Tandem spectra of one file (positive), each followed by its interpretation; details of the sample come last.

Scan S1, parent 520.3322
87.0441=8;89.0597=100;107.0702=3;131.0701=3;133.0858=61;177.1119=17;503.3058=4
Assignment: Level 2: undecaethylene glycol | C22H46O12 | [M+NH4]+ | OCCOCCOCCOCCOCCOCCOCCOCCOCCOCCOCCO. Retention time: 173 s.

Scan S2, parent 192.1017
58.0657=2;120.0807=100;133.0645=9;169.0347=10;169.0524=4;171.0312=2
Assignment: The ion is C11H14NO2+. (p = 0.99). Retention time: 176 s.

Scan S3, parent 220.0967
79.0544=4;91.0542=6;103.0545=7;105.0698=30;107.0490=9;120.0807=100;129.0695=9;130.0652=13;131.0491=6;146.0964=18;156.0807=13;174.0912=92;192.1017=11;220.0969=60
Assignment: The ion is C12H14NO3+. (p = 1.00). Retention time: 174 s.

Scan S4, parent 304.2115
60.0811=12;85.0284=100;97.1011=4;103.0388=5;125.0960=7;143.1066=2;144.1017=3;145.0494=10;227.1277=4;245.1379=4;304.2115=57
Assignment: Lipid: CAR 8:0;O (C15H29NO5, [M+H]+). The places of the oxygens and of any double bond are not determined. Retention time: 174 s.

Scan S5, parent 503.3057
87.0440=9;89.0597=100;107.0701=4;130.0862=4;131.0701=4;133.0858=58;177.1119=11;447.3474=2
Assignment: undecaethylene glycol, C22H46O12, [M+H]+, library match (level 2). SMILES OCCOCCOCCOCCOCCOCCOCCOCCOCCOCCOCCO. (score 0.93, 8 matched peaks). Retention time: 174 s.

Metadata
Species: Homo sapiens
MS platform: Q Exactive
Preparation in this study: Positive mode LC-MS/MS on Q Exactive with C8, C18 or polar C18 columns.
Sample: method: positive mode, C18 column, Q Exactive
Study: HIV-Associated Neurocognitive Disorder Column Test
Tags: HIV, plasma, CSF, C18, C18 polar
